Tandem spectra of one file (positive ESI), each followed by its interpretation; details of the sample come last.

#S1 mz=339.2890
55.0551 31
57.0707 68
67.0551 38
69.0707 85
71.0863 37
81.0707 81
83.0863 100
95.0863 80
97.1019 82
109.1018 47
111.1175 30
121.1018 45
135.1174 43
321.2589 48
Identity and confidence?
Ion C21H39O3+, likely [M+H-H2O]+ of C21H40O4; structure open. Likely class: Glycerolipids. Retention time: 13.5 min.
Peak assignments: m/z 55.0551 C4H7+; m/z 57.0707 C4H9+; m/z 67.0551 C5H7+; m/z 69.0707 C5H9+; m/z 71.0863 C5H11+; m/z 81.0707 C6H9+; m/z 83.0863 C6H11+; m/z 95.0863 C7H11+; m/z 97.1019 C7H13+; m/z 109.1018 C8H13+; m/z 111.1175 C8H15+; m/z 121.1018 C9H13+; m/z 135.1174 C10H15+

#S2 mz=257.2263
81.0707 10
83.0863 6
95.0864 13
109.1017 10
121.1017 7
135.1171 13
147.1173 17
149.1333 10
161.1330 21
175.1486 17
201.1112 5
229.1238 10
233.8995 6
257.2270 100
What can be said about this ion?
The ion is C19H29+. Retention time: 13.5 min.
Peak assignments: m/z 81.0707 C6H9+; m/z 83.0863 C6H11+; m/z 95.0864 C7H11+; m/z 109.1017 C8H13+; m/z 121.1017 C9H13+; m/z 135.1171 C10H15+; m/z 147.1173 C11H15+; m/z 149.1333 C11H17+; m/z 161.1330 C12H17+; m/z 175.1486 C13H19+; m/z 257.2270 C19H29+ (precursor)
Chance of each structure: Androstane-3,17-diol, CC12CCC3C(CCC4CC(O)CCC43C)C1CCC2O as [M+H-2H2O]+ 16%; CC12CCCC1C1CC=C3CC(O)CCC3(C)C1CC2 as [M+H-H2O]+ 9%; CC12CCCC=C1CCC1C2CCC2(C)C(O)CCC12 as [M+H-H2O]+ 9%; none of these 66%

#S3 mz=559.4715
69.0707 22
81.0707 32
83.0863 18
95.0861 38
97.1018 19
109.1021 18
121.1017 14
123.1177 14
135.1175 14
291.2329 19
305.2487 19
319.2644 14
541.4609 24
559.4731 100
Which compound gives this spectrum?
The ion is C36H63O4+. Retention time: 13.5 min.
Peak assignments: m/z 69.0707 C5H9+; m/z 81.0707 C6H9+; m/z 83.0863 C6H11+; m/z 95.0861 C7H11+; m/z 97.1018 C7H13+; m/z 109.1021 C8H13+; m/z 121.1017 C9H13+; m/z 123.1177 C9H15+; m/z 135.1175 C10H15+; m/z 291.2329 C19H31O2+; m/z 305.2487 C20H33O2+; m/z 319.2644 C21H35O2+; m/z 559.4731 C36H63O4+ (precursor)

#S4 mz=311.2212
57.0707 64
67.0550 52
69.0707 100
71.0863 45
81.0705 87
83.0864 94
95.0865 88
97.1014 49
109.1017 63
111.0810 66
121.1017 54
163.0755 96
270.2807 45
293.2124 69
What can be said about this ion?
The ion is C18H31O4+. Retention time: 13.5 min.
Peak assignments: m/z 57.0707 C4H9+; m/z 67.0550 C5H7+; m/z 69.0707 C5H9+; m/z 71.0863 C5H11+; m/z 81.0705 C6H9+; m/z 83.0864 C6H11+; m/z 95.0865 C7H11+; m/z 97.1014 C7H13+; m/z 109.1017 C8H13+; m/z 111.0810 C7H11O+; m/z 121.1017 C9H13+; m/z 163.0755 C10H11O2+; m/z 293.2124 C18H29O3+

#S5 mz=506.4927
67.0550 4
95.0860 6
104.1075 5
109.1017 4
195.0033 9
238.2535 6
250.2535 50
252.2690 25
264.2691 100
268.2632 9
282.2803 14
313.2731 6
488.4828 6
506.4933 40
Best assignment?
The ion is C33H64NO2+. Likely class: Sphingolipids. Retention time: 13.5 min.
Peak assignments: m/z 67.0550 C5H7+; m/z 95.0860 C7H11+; m/z 104.1075 C5H14NO+; m/z 109.1017 C8H13+; m/z 238.2535 C16H32N+; m/z 250.2535 C17H32N+; m/z 252.2690 C17H34N+; m/z 264.2691 C18H34N+; m/z 282.2803 C18H36NO+; m/z 506.4933 C33H64NO2+ (precursor)

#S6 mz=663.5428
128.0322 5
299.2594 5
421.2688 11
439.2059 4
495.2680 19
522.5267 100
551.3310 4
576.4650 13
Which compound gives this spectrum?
Lipid PE-Cer 34:0;O2 (C36H75N2O6P, [M+H]+); chains and positions are not fixed. Retention time: 13.5 min.
Peak assignments: m/z 299.2594 C18H35O3+; m/z 522.5267 C34H68NO2+

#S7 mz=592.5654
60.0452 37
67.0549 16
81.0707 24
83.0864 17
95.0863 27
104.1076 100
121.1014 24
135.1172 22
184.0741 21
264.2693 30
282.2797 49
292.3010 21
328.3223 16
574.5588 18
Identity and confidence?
The ion is C38H74NO3+. Retention time: 13.5 min.
Peak assignments: m/z 60.0452 C2H6NO+; m/z 67.0549 C5H7+; m/z 81.0707 C6H9+; m/z 83.0864 C6H11+; m/z 95.0863 C7H11+; m/z 104.1076 C5H14NO+; m/z 121.1014 C9H13+; m/z 135.1172 C10H15+; m/z 264.2693 C18H34N+; m/z 282.2797 C18H36NO+; m/z 292.3010 C20H38N+; m/z 328.3223 C20H42NO2+; m/z 574.5588 C38H72NO2+

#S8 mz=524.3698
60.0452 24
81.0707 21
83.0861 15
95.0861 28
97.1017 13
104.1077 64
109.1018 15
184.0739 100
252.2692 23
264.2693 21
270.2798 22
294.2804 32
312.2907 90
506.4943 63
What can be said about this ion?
Lipid: LPC 18:0 (C26H54NO7P, [M+H]+). Retention time: 13.5 min.
Peak assignments: m/z 60.0452 C2H6NO+; m/z 81.0707 C6H9+; m/z 83.0861 C6H11+; m/z 95.0861 C7H11+; m/z 97.1017 C7H13+; m/z 104.1077 C5H14NO+; m/z 109.1018 C8H13+; m/z 184.0739 C5H15NO4P+; m/z 252.2692 C17H34N+; m/z 264.2693 C18H34N+; m/z 270.2798 C17H36NO+; m/z 294.2804 C19H36NO+; m/z 312.2907 C19H38NO2+

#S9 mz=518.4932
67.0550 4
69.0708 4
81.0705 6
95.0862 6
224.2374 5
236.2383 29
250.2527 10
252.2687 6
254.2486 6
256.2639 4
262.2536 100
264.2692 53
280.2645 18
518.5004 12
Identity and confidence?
The ion is C34H64NO2+. Likely class: Sphingolipids. Retention time: 13.5 min.
Peak assignments: m/z 67.0550 C5H7+; m/z 69.0708 C5H9+; m/z 81.0705 C6H9+; m/z 95.0862 C7H11+; m/z 224.2374 C15H30N+; m/z 236.2383 C16H30N+; m/z 252.2687 C17H34N+; m/z 254.2486 C16H32NO+; m/z 256.2639 C16H34NO+; m/z 262.2536 C18H32N+; m/z 264.2692 C18H34N+; m/z 280.2645 C18H34NO+; m/z 518.5004 C34H64NO2+ (precursor)

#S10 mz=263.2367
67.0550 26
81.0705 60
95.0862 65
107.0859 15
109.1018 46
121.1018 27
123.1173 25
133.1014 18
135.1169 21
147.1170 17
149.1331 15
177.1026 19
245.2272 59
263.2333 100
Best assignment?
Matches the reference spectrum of FA 18:2: C18H32O2, ion [M+H-H2O]+. Compound class: fatty acid. Retention time: 13.6 min.
Peak assignments: m/z 81.0705 C6H9+; m/z 95.0862 C7H11+; m/z 107.0859 C8H11+; m/z 109.1018 C8H13+; m/z 121.1018 C9H13+; m/z 123.1173 C9H15+; m/z 133.1014 C10H13+; m/z 135.1169 C10H15+; m/z 147.1170 C11H15+; m/z 149.1331 C11H17+; m/z 245.2272 C18H29+

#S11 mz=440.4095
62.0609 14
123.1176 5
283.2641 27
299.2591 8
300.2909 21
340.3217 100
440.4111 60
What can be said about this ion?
Ion C27H54NO3+, likely [M+H]+ of C27H53NO3; structure open. Likely class: Fatty Acyls. Retention time: 13.6 min.
Peak assignments: m/z 62.0609 C2H8NO+; m/z 123.1176 C9H15+; m/z 283.2641 C18H35O2+; m/z 299.2591 C18H35O3+; m/z 300.2909 C18H38NO2+; m/z 340.3217 C21H42NO2+; m/z 440.4111 C27H54NO3+ (precursor)
Chance of each structure for C27H53NO3 [M+H]+: CCCCCCCCCCCCCCCC(=O)OCCN1C(C)(C)CC(O)CC1(C)C (in silico) 20%; none of these 80%

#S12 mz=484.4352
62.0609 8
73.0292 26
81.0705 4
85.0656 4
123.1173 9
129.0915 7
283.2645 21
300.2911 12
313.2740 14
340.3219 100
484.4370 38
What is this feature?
The ion is C29H58NO4+. Likely class: Fatty Acyls. Retention time: 13.6 min.
Peak assignments: m/z 62.0609 C2H8NO+; m/z 73.0292 C3H5O2+; m/z 81.0705 C6H9+; m/z 85.0656 C5H9O+; m/z 123.1173 C9H15+; m/z 129.0915 C7H13O2+; m/z 283.2645 C18H35O2+; m/z 300.2911 C18H38NO2+; m/z 313.2740 C19H37O3+; m/z 340.3219 C21H42NO2+; m/z 484.4370 C29H58NO4+ (precursor)

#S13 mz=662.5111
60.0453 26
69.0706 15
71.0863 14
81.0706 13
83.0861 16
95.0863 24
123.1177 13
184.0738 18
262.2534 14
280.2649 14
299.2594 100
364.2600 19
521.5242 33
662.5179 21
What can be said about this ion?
Ion C36H73NO7P+, likely [M+H]+ of C36H72NO7P; structure open. Likely class: Glycerophospholipids. Retention time: 13.6 min.
Peak assignments: m/z 60.0453 C2H6NO+; m/z 69.0706 C5H9+; m/z 71.0863 C5H11+; m/z 81.0706 C6H9+; m/z 83.0861 C6H11+; m/z 95.0863 C7H11+; m/z 123.1177 C9H15+; m/z 184.0738 C5H15NO4P+; m/z 262.2534 C18H32N+; m/z 280.2649 C18H34NO+; m/z 299.2594 C18H35O3+; m/z 662.5179 C36H73NO7P+ (precursor)

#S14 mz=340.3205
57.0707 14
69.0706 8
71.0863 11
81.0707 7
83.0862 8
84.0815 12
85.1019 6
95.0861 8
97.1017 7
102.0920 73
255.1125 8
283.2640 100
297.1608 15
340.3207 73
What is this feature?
The ion is C21H42NO2+. Retention time: 13.6 min.
Peak assignments: m/z 57.0707 C4H9+; m/z 69.0706 C5H9+; m/z 71.0863 C5H11+; m/z 81.0707 C6H9+; m/z 83.0862 C6H11+; m/z 84.0815 C5H10N+; m/z 85.1019 C6H13+; m/z 95.0861 C7H11+; m/z 97.1017 C7H13+; m/z 102.0920 C5H12NO+; m/z 283.2640 C18H35O2+; m/z 340.3207 C21H42NO2+ (precursor)
Chance of each structure for C21H43NO3 [M+H-H2O]+: N-(2-hydroxyethyl)-N-(2-hydroxypropyl)hexadecanamide, CCCCCCCCCCCCCCCC(=O)N(CCO)CC(C)O 34%; none of these 66%

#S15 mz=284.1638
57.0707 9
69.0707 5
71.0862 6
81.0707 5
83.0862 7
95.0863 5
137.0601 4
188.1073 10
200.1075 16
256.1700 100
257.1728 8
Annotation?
The ion is C18H22NO2+. Retention time: 13.6 min.
Peak assignments: m/z 57.0707 C4H9+; m/z 69.0707 C5H9+; m/z 71.0862 C5H11+; m/z 81.0707 C6H9+; m/z 83.0862 C6H11+; m/z 95.0863 C7H11+; m/z 137.0601 C8H9O2+; m/z 188.1073 C12H14NO+; m/z 200.1075 C13H14NO+; m/z 256.1700 C17H22NO+

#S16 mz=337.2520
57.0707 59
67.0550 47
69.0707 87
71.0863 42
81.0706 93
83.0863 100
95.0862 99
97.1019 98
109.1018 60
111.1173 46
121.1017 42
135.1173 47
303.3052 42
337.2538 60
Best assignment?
Ion formula probably C24H33O+. Retention time: 13.6 min.
Peak assignments: m/z 57.0707 C4H9+; m/z 67.0550 C5H7+; m/z 69.0707 C5H9+; m/z 71.0863 C5H11+; m/z 81.0706 C6H9+; m/z 83.0863 C6H11+; m/z 95.0862 C7H11+; m/z 97.1019 C7H13+; m/z 109.1018 C8H13+; m/z 111.1173 C8H15+; m/z 121.1017 C9H13+; m/z 135.1173 C10H15+; m/z 337.2538 C24H33O+ (precursor)

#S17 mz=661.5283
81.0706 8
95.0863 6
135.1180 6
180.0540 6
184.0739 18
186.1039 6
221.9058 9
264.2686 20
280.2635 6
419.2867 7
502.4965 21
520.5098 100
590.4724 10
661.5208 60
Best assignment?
Level 4: C36H74N2O6P+. Retention time: 13.6 min.
Peak assignments: m/z 81.0706 C6H9+; m/z 95.0863 C7H11+; m/z 135.1180 C10H15+; m/z 184.0739 C5H15NO4P+; m/z 520.5098 C34H66NO2+; m/z 590.4724 C36H65NO3P+

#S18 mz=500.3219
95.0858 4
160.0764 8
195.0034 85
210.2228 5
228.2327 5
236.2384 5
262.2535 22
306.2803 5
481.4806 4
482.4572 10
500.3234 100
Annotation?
No confident match or formula. Retention time: 13.6 min.

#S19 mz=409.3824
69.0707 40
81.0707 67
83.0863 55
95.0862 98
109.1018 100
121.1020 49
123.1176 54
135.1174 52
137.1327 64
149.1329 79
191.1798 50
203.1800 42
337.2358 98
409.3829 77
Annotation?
The ion is C30H49+. Retention time: 13.7 min.
Peak assignments: m/z 69.0707 C5H9+; m/z 81.0707 C6H9+; m/z 83.0863 C6H11+; m/z 95.0862 C7H11+; m/z 109.1018 C8H13+; m/z 121.1020 C9H13+; m/z 123.1176 C9H15+; m/z 135.1174 C10H15+; m/z 137.1327 C10H17+; m/z 149.1329 C11H17+; m/z 191.1798 C14H23+; m/z 203.1800 C15H23+; m/z 409.3829 C30H49+ (precursor)

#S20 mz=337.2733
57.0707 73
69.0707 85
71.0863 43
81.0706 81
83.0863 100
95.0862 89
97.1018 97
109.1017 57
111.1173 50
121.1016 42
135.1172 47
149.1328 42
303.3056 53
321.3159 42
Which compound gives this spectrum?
The ion is C21H37O3+. Retention time: 13.7 min.
Peak assignments: m/z 57.0707 C4H9+; m/z 69.0707 C5H9+; m/z 71.0863 C5H11+; m/z 81.0706 C6H9+; m/z 83.0863 C6H11+; m/z 95.0862 C7H11+; m/z 97.1018 C7H13+; m/z 109.1017 C8H13+; m/z 111.1173 C8H15+; m/z 121.1016 C9H13+; m/z 135.1172 C10H15+; m/z 149.1328 C11H17+

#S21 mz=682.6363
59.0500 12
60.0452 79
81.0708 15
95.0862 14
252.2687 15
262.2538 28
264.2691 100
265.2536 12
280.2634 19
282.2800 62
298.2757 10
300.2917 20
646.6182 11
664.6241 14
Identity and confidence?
Ion C42H84NO5+, likely [M+H]+ of C42H83NO5; structure open. Likely class: Sphingolipids. Retention time: 13.7 min.
Peak assignments: m/z 59.0500 C3H7O+; m/z 60.0452 C2H6NO+; m/z 81.0708 C6H9+; m/z 95.0862 C7H11+; m/z 252.2687 C17H34N+; m/z 262.2538 C18H32N+; m/z 264.2691 C18H34N+; m/z 265.2536 C18H33O+; m/z 282.2800 C18H36NO+; m/z 298.2757 C18H36NO2+; m/z 300.2917 C18H38NO2+; m/z 646.6182 C42H80NO3+

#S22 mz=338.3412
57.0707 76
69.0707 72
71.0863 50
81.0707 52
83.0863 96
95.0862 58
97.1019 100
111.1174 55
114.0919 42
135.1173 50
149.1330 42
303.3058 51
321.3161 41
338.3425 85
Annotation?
The ion is C22H44NO+. Likely class: Fatty Acyls. Retention time: 13.7 min.
Peak assignments: m/z 57.0707 C4H9+; m/z 69.0707 C5H9+; m/z 71.0863 C5H11+; m/z 81.0707 C6H9+; m/z 83.0863 C6H11+; m/z 95.0862 C7H11+; m/z 97.1019 C7H13+; m/z 111.1174 C8H15+; m/z 114.0919 C6H12NO+; m/z 135.1173 C10H15+; m/z 149.1330 C11H17+; m/z 303.3058 C22H39+; m/z 321.3161 C22H41O+; m/z 338.3425 C22H44NO+ (precursor)

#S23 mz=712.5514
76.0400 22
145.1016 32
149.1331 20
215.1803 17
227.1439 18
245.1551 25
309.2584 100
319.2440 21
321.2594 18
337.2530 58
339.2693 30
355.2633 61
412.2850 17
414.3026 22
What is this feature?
Ion C44H74NO6+, likely [M+H]+ of C44H73NO6; structure open. Likely class: Steroids and steroid derivatives. Retention time: 13.7 min.
Peak assignments: m/z 76.0400 C2H6NO2+; m/z 145.1016 C11H13+; m/z 149.1331 C11H17+; m/z 215.1803 C16H23+; m/z 227.1439 C16H19O+; m/z 245.1551 C16H21O2+; m/z 309.2584 C23H33+; m/z 319.2440 C24H31+; m/z 321.2594 C24H33+; m/z 337.2530 C24H33O+; m/z 339.2693 C24H35O+; m/z 412.2850 C26H38NO3+; m/z 414.3026 C26H40NO3+
Chance of each structure for C44H73NO6 [M+H]+: CCCCCCCCC=CCCCCCCCC(=O)OC1CCC2(C)C(CCC3C2CC(=O)C2(C)C(C(C)CCC(=O)NCC(=O)O)CCC32)C1 (in silico) 19%; none of these 81%

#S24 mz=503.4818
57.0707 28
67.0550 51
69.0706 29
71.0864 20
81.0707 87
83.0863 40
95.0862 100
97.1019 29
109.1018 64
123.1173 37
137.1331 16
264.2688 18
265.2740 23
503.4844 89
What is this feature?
Ion formula probably C34H63O2+. Retention time: 13.7 min.
Peak assignments: m/z 57.0707 C4H9+; m/z 67.0550 C5H7+; m/z 69.0706 C5H9+; m/z 71.0864 C5H11+; m/z 81.0707 C6H9+; m/z 83.0863 C6H11+; m/z 95.0862 C7H11+; m/z 97.1019 C7H13+; m/z 109.1018 C8H13+; m/z 123.1173 C9H15+; m/z 137.1331 C10H17+; m/z 503.4844 C34H63O2+ (precursor)

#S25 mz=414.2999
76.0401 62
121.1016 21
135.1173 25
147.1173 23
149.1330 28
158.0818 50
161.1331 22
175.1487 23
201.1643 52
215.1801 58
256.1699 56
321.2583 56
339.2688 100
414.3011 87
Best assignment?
The ion is C26H40NO3+. Likely class: Steroids and steroid derivatives. Retention time: 13.7 min.
Peak assignments: m/z 76.0401 C2H6NO2+; m/z 121.1016 C9H13+; m/z 135.1173 C10H15+; m/z 147.1173 C11H15+; m/z 149.1330 C11H17+; m/z 158.0818 C7H12NO3+; m/z 161.1331 C12H17+; m/z 175.1487 C13H19+; m/z 201.1643 C15H21+; m/z 215.1801 C16H23+; m/z 256.1699 C17H22NO+; m/z 321.2583 C24H33+; m/z 339.2688 C24H35O+; m/z 414.3011 C26H40NO3+ (precursor)

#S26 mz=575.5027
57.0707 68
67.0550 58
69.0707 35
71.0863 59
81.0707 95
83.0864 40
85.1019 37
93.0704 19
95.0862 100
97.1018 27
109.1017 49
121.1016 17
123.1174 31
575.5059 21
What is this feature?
The ion is C37H67O4+. Likely class: Glycerolipids. Retention time: 13.7 min.
Peak assignments: m/z 57.0707 C4H9+; m/z 67.0550 C5H7+; m/z 69.0707 C5H9+; m/z 71.0863 C5H11+; m/z 81.0707 C6H9+; m/z 83.0864 C6H11+; m/z 85.1019 C6H13+; m/z 93.0704 C7H9+; m/z 95.0862 C7H11+; m/z 97.1018 C7H13+; m/z 109.1017 C8H13+; m/z 121.1016 C9H13+; m/z 123.1174 C9H15+; m/z 575.5059 C37H67O4+ (precursor)

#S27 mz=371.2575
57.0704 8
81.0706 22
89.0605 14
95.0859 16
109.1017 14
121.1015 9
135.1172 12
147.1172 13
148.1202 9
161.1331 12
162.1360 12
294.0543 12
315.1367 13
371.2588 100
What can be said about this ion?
The ion is C24H35O3+. Retention time: 13.7 min.
Peak assignments: m/z 57.0704 C4H9+; m/z 81.0706 C6H9+; m/z 95.0859 C7H11+; m/z 109.1017 C8H13+; m/z 121.1015 C9H13+; m/z 135.1172 C10H15+; m/z 147.1172 C11H15+; m/z 161.1331 C12H17+; m/z 371.2588 C24H35O3+ (precursor)

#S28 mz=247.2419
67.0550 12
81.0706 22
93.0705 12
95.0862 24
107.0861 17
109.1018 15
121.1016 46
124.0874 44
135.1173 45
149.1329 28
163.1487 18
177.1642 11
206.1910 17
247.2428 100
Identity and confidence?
The ion is C18H31+. Retention time: 13.7 min.
Peak assignments: m/z 67.0550 C5H7+; m/z 81.0706 C6H9+; m/z 93.0705 C7H9+; m/z 95.0862 C7H11+; m/z 107.0861 C8H11+; m/z 109.1018 C8H13+; m/z 121.1016 C9H13+; m/z 135.1173 C10H15+; m/z 149.1329 C11H17+; m/z 163.1487 C12H19+; m/z 177.1642 C13H21+; m/z 247.2428 C18H31+ (precursor)

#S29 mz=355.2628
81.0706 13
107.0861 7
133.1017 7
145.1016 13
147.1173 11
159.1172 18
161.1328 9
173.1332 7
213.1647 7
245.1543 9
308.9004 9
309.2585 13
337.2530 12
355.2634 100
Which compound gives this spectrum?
The ion is C24H35O2+. Likely class: Steroids and steroid derivatives. Retention time: 13.7 min.
Peak assignments: m/z 81.0706 C6H9+; m/z 107.0861 C8H11+; m/z 133.1017 C10H13+; m/z 145.1016 C11H13+; m/z 147.1173 C11H15+; m/z 159.1172 C12H15+; m/z 161.1328 C12H17+; m/z 173.1332 C13H17+; m/z 213.1647 C16H21+; m/z 245.1543 C16H21O2+; m/z 309.2585 C23H33+; m/z 337.2530 C24H33O+; m/z 355.2634 C24H35O2+ (precursor)

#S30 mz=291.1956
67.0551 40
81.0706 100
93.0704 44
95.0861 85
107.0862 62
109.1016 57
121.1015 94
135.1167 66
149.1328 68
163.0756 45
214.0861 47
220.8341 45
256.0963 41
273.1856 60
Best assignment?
The ion is C18H27O3+. Retention time: 13.7 min.
Peak assignments: m/z 67.0551 C5H7+; m/z 81.0706 C6H9+; m/z 93.0704 C7H9+; m/z 95.0861 C7H11+; m/z 107.0862 C8H11+; m/z 109.1016 C8H13+; m/z 121.1015 C9H13+; m/z 135.1167 C10H15+; m/z 149.1328 C11H17+; m/z 163.0756 C10H11O2+; m/z 273.1856 C18H25O2+

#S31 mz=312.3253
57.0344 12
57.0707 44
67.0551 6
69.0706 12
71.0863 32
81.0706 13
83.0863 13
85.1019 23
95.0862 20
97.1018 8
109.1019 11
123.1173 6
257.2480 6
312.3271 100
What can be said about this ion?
The ion is C20H42NO+. Retention time: 13.7 min.
Peak assignments: m/z 57.0344 C3H5O+; m/z 57.0707 C4H9+; m/z 67.0551 C5H7+; m/z 69.0706 C5H9+; m/z 71.0863 C5H11+; m/z 81.0706 C6H9+; m/z 83.0863 C6H11+; m/z 85.1019 C6H13+; m/z 95.0862 C7H11+; m/z 97.1018 C7H13+; m/z 109.1019 C8H13+; m/z 123.1173 C9H15+; m/z 312.3271 C20H42NO+ (precursor)

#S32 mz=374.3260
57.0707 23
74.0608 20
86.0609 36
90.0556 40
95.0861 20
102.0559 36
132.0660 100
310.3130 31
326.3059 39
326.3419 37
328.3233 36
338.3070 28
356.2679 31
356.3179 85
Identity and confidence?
Ion C21H44NO4+, likely [M+H]+ of C21H43NO4; structure open. Likely class: Carboxylic acids and derivatives. Retention time: 13.7 min.
Peak assignments: m/z 57.0707 C4H9+; m/z 74.0608 C3H8NO+; m/z 86.0609 C4H8NO+; m/z 90.0556 C3H8NO2+; m/z 95.0861 C7H11+; m/z 102.0559 C4H8NO2+; m/z 132.0660 C5H10NO3+; m/z 326.3059 C20H40NO2+; m/z 328.3233 C20H42NO2+; m/z 338.3070 C21H40NO2+; m/z 356.3179 C21H42NO3+
Chance of each structure for C21H43NO4 [M+H]+: CCCCCCCCCCCCCCCC(O)C(CO)NC(C)C(=O)O (in silico) 20%; none of these 80%

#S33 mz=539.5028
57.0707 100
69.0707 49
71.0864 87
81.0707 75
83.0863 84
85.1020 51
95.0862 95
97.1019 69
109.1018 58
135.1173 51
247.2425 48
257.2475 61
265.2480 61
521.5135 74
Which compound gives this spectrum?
The ion is C34H67O4+. Retention time: 13.7 min.
Peak assignments: m/z 57.0707 C4H9+; m/z 69.0707 C5H9+; m/z 71.0864 C5H11+; m/z 81.0707 C6H9+; m/z 83.0863 C6H11+; m/z 85.1020 C6H13+; m/z 95.0862 C7H11+; m/z 97.1019 C7H13+; m/z 109.1018 C8H13+; m/z 135.1173 C10H15+; m/z 247.2425 C18H31+

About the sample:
Source given for the study: cereal vinegar sediment (food)
MS platform: Q Exactive HF-X
Preparation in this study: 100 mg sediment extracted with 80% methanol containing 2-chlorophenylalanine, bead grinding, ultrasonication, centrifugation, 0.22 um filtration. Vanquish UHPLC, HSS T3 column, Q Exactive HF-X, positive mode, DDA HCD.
Sample: extract: 80% methanol; method: positive mode, HSS T3, Q Exactive HF-X; material: cereal vinegar sediment
Title: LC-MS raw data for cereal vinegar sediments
